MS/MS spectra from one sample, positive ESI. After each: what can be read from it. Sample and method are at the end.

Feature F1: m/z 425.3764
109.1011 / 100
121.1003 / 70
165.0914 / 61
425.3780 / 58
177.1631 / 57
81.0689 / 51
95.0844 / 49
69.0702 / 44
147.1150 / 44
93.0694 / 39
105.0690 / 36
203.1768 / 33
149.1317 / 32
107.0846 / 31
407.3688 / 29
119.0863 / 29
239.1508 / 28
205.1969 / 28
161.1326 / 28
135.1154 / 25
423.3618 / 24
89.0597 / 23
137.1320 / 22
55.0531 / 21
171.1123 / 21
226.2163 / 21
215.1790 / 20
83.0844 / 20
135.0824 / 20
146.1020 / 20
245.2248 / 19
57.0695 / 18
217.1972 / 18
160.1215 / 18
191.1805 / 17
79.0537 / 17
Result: Fragments: 177.1631 C13H21+, 121.1003 C9H13+, 109.1011 C8H13+. The ion is C30H49O+. Confidence 1.00. Eluted at 26.9 min.

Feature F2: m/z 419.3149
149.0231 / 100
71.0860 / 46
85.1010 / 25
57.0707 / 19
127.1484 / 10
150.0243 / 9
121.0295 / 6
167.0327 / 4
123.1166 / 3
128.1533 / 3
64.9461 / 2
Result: C26H43O4+ fits the precursor and fragments; [M+H]+ of C26H42O4. Structure not assigned. Eluted at 26.9 min.

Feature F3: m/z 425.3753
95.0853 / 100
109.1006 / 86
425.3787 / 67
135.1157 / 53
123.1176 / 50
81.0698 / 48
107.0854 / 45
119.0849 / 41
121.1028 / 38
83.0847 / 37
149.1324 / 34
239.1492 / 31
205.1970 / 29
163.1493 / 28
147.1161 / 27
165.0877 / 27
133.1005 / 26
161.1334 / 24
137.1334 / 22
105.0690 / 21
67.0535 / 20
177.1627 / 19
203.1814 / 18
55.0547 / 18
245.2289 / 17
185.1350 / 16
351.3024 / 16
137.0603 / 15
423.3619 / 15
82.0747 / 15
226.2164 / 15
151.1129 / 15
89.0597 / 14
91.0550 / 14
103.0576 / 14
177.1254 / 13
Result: Fragment formulas: 135.1157 C10H15+, 109.1006 C8H13+, 95.0853 C7H11+, 81.0698 C6H9+. The ion is C30H49O+. Class: Prenol lipids. Confidence 0.99. Eluted at 26.9 min.

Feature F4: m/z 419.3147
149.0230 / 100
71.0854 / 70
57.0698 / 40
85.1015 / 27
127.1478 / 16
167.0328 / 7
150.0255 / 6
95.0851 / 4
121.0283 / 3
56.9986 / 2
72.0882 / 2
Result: Fragments: 149.0230 C8H5O3+, 71.0854 C5H11+. C26H42O4, seen as [M+H]+. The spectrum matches Diisononyl phthalate, CC(C)CCCCCCOC(=O)c1ccccc1C(=O)OCCCCCCC(C)C (MSI level 2). The spectrum does not separate it from Maxacalcitol (C=C1C(=CC=C2CCCC3(C)C2CCC3C(C)OCCC(C)(C)O)CC(O)CC1O). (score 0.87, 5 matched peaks). Eluted at 26.9 min.

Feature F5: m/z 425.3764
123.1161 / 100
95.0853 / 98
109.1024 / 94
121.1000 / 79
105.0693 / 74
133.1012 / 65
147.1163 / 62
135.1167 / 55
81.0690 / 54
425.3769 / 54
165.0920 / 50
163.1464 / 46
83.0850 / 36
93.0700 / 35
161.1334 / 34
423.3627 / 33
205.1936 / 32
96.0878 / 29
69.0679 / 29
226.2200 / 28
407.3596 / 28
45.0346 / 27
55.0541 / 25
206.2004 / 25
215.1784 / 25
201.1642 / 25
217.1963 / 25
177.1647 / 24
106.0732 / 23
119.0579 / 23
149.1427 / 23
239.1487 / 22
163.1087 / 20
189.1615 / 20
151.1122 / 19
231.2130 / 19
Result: The ion is C30H49O+. Confidence 1.00. Eluted at 26.9 min.
Candidates, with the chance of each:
  Lupenone, C=C(C)C1CCC2(C)CCC3(C)C(CCC4C5(C)CCC(=O)C(C)(C)C5CCC43C)C12 as [M+H]+ 15%
  Protopanaxadiol, CC(C)=CCCC(C)(O)C1CCC2(C)C1C(O)CC1C3(C)CCC(O)C(C)(C)C3CCC12C as [M+H-2H2O]+ 10%
  taraxerone, CC1(C)CCC2(C)CC=C3C(C)(CCC4C3(C)CCC3C(C)(C)C(=O)CCC34C)C2C1 as [M+H]+ 3%
  not listed 72%

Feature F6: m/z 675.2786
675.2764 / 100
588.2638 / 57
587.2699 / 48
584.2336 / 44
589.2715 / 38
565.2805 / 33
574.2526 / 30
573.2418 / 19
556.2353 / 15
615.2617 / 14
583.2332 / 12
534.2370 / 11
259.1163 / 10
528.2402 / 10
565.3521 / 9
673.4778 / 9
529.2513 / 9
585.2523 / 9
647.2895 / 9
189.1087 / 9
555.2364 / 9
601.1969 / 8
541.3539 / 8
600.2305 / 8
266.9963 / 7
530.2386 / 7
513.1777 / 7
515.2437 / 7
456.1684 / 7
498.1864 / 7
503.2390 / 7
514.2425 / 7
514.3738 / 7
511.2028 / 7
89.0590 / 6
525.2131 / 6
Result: Unknown. Eluted at 27.0 min.

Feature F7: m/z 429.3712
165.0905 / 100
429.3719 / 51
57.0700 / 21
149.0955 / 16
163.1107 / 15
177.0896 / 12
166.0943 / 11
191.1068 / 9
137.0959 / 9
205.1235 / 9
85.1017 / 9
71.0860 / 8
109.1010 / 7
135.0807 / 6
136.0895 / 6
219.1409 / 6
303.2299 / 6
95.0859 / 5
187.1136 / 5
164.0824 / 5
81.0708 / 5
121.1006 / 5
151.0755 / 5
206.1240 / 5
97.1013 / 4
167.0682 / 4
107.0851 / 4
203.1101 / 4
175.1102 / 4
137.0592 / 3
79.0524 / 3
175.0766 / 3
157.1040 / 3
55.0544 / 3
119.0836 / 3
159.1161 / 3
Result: The ion is C29H49O2+. Confidence 0.98. Eluted at 27.0 min.
Candidates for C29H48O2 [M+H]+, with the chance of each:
  Cc1c(C)c2c(c(C)c1O)CCC(C)(C=CCC(C)CCCC(C)CCCC(C)C)O2 26%
  not listed 74%

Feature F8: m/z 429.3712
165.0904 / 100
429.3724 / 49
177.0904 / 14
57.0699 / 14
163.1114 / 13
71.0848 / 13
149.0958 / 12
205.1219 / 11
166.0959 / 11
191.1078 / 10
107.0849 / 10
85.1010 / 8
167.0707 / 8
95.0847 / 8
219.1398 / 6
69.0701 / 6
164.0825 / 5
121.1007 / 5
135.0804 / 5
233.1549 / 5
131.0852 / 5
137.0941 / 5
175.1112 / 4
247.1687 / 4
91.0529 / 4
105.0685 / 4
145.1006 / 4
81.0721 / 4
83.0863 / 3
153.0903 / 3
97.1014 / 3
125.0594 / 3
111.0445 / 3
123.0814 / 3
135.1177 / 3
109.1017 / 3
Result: Assigned ions: 177.0904 C11H13O2+, 165.0904 C10H13O2+, 163.1114 C11H15O+, 57.0699 C4H9+. The ion is C29H49O2+. Class: Prenol lipids. Confidence 0.99. Eluted at 27.0 min.
Candidates, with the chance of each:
  Cc1c(C)c2c(c(C)c1O)C=CC(C)(CCCC(C)CCCC(C)CCCC(C)C)O2 as [M+H]+ 12%
  Tocopherylquinone, CC1=C(C)C(=O)C(CCC(C)(O)CCCC(C)CCCC(C)CCCC(C)C)=C(C)C1=O as [M+H-H2O]+ 9%
  Cc1c(C)c2c(c(C)c1O)CCC(C)(CCCC(C)CCCC(C)CCCC(C)(C)O)O2 as [M+H-H2O]+ 4%
  13-hydroxy-alpha-tocopherol, Cc1c(C)c2c(c(C)c1O)CCC(C)(CCCC(C)CCCC(C)CCCC(C)CO)O2 as [M+H-H2O]+ 3%
  not listed 72%

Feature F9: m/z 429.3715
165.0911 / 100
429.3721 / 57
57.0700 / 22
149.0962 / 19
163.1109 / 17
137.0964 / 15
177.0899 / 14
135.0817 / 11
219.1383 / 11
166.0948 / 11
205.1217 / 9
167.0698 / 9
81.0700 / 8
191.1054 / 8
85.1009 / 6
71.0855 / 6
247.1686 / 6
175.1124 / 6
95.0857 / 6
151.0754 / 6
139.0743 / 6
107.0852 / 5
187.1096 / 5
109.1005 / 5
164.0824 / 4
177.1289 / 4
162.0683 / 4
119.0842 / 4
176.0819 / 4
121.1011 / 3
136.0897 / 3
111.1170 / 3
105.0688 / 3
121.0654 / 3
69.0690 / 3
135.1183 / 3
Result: Ion formula probably C29H49O2+. Class: Prenol lipids. Confidence 0.70. Eluted at 27.0 min.
Candidates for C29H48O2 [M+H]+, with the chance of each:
  Cc1c(C)c2c(c(C)c1O)C=CC(C)(CCCC(C)CCCC(C)CCCC(C)C)O2 30%
  Cc1c(C)c2c(c(C)c1O)CCC(C)(CCCC(C)CCCC(C)CCC1CC1C)O2 4%
  not listed 66%

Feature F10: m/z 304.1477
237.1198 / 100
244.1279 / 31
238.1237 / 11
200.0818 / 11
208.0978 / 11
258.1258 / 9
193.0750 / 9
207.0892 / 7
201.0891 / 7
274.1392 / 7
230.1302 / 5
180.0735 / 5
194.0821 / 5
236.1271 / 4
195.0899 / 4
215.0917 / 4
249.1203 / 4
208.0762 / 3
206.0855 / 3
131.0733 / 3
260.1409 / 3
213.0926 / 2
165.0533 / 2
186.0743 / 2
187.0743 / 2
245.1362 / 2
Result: Unknown. Eluted at 27.1 min.

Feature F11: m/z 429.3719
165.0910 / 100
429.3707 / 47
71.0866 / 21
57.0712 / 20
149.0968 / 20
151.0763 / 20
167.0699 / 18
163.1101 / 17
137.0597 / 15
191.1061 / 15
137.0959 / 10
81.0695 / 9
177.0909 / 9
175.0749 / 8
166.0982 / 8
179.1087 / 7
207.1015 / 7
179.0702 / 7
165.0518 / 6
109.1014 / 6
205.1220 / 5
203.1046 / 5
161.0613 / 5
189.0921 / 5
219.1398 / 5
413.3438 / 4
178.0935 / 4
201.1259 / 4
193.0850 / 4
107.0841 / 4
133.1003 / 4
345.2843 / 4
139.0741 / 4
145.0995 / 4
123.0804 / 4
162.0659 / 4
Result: The ion is C29H49O2+. Confidence 0.96. Eluted at 27.1 min.

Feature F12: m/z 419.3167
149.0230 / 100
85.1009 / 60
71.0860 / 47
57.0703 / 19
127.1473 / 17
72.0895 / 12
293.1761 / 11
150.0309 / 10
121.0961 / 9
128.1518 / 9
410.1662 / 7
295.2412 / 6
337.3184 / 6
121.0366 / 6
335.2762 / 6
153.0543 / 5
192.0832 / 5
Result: Tentative: Diisononyl phthalate (C26H42O4, [M+H]+), CC(C)CCCCCCOC(=O)c1ccccc1C(=O)OCCCCCCC(C)C, or a close isomer. Alternative with the same formula: Maxacalcitol (C=C1C(=CC=C2CCCC3(C)C2CCC3C(C)OCCC(C)(C)O)CC(O)CC1O). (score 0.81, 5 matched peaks). Eluted at 27.1 min.

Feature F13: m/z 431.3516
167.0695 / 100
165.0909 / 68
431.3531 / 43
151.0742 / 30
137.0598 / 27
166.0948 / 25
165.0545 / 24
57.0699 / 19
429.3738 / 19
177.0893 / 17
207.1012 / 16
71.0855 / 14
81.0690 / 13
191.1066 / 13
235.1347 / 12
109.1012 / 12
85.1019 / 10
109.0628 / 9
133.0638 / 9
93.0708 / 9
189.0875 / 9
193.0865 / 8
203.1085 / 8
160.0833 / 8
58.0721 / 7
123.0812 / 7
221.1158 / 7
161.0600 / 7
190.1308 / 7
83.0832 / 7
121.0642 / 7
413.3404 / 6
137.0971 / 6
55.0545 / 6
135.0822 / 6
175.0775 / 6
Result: Main product ions: 167.0695 C9H11O3+, 165.0909 C10H13O2+, 165.0545 C9H9O3+, 151.0742 C9H11O2+, 137.0598 C8H9O2+, 57.0699 C4H9+. Ion formula probably C28H47O3+. Confidence 0.78. Eluted at 27.1 min.

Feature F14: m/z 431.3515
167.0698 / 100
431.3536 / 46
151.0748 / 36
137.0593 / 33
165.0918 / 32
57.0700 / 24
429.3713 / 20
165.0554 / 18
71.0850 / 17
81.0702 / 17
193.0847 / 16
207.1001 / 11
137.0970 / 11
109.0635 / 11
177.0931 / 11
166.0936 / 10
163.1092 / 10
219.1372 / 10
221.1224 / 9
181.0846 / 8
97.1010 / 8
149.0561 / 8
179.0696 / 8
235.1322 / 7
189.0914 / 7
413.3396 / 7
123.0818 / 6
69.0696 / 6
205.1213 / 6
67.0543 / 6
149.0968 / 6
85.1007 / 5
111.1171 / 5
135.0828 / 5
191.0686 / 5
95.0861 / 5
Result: Ion formula probably C28H47O3+. Confidence 0.78. Eluted at 27.1 min.

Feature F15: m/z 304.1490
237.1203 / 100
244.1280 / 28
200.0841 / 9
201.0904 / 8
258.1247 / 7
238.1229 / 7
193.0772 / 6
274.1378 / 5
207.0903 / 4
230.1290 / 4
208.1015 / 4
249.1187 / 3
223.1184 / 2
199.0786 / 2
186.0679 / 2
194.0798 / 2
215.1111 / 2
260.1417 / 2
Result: No annotation. Eluted at 27.1 min.

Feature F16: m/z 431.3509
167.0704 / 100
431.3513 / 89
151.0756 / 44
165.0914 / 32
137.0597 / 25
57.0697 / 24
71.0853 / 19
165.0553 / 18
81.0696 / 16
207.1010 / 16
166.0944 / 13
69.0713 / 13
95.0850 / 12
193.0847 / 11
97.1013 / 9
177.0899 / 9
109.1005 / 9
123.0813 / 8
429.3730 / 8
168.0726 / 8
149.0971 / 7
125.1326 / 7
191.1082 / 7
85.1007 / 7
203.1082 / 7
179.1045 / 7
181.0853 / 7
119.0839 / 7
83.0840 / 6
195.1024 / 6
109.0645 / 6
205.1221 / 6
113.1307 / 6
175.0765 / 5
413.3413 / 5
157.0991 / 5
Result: Fragment formulas: 167.0704 C9H11O3+, 165.0914 C10H13O2+, 151.0756 C9H11O2+, 137.0597 C8H9O2+, 71.0853 C5H11+, 57.0697 C4H9+. Ion formula probably C28H47O3+. Confidence 0.78. Eluted at 27.2 min.

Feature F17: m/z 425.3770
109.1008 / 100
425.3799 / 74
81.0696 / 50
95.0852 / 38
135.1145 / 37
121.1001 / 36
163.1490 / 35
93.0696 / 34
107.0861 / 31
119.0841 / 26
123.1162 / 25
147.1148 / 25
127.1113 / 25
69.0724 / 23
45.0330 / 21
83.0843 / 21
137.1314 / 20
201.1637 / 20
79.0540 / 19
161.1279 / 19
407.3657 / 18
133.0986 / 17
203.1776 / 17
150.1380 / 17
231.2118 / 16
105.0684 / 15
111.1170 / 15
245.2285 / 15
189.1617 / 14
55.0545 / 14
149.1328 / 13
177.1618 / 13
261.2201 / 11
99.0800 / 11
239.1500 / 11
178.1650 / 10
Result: No annotation. Eluted at 27.2 min.

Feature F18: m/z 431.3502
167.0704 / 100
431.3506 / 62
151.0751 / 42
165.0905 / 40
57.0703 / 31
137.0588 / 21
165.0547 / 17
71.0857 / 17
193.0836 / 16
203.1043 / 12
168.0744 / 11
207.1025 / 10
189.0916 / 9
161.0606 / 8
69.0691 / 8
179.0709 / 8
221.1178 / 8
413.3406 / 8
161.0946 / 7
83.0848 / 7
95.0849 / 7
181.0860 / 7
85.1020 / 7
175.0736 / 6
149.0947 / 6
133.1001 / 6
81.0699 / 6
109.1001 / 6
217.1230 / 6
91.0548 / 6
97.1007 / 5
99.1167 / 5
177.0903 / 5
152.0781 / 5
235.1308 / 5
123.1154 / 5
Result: The ion is C28H47O3+. Confidence 0.99. Eluted at 27.2 min.

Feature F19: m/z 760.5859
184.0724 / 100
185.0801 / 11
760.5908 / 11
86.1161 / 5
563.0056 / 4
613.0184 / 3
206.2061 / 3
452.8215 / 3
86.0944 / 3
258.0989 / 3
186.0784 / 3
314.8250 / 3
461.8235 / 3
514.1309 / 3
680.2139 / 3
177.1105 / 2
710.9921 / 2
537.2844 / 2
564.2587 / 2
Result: Peaks explained: 185.0801 C9H13O4+, 184.0724 C5H15NO4P+. Lipid: PC 34:1 (C42H82NO8P, [M+H]+). Eluted at 27.3 min.

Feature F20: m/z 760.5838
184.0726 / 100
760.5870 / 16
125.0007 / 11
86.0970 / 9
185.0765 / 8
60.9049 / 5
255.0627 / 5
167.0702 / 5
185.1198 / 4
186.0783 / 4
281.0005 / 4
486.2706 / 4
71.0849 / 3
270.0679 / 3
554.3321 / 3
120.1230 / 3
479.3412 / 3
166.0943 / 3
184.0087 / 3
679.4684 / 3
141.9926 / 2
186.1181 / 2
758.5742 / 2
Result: [M+H]+ of PC 34:1, C42H82NO8P (rule-based lipid annotation). Eluted at 27.3 min.

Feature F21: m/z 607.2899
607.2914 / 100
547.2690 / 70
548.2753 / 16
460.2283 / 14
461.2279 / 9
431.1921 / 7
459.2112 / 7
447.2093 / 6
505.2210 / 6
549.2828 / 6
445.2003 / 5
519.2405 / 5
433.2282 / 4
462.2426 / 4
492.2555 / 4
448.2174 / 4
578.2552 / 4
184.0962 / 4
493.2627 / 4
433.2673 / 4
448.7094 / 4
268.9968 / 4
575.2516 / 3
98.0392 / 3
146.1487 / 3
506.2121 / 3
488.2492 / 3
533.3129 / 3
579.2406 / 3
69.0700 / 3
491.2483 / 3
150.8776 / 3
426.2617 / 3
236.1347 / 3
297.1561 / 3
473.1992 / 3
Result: C36H39N4O5+; most likely C36H38N4O5 as [M+H]+. No structure assigned. Class: Tetrapyrroles and derivatives. Confidence 0.92. Eluted at 27.5 min.
Candidates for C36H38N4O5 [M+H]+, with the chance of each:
  CCC1=C(C)C2=NC1=CC1=NC3=C(CC(=O)C3=C1C)C1=NC(=CC3=NC(=C2)C(C(C)OC(C)=O)=C3C)C(C)C1CCC(=O)OC (in silico) 6%
  C=CC1=C(C)c2cc3nc(c4c5[nH]c(cc6[nH]c(cc1n2)c(C)c6CC)c(C)c5C(=O)OC(=O)C4)C(CCCOC(C)=O)C3C 3%
  CCC1=C(C)C2=NC1=CC1=NC3=C(CC(=O)C3=C1C)C1=NC(=C(C)C3=NC(=C2)C(CCC(=O)O)=C3C)C(C)C1CCC(=O)OC (in silico) 3%
  not listed 88%

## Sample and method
Organism or sample type: Nepenthes x ventrata
MS platform: Bruker Daltonics maXis series
This injection: time: 72 h; method: concentrated injection, positive mode; material: leaf blade; treatment: fed Drosophila melanogaster; extract: polar (methanol buffer)
Study: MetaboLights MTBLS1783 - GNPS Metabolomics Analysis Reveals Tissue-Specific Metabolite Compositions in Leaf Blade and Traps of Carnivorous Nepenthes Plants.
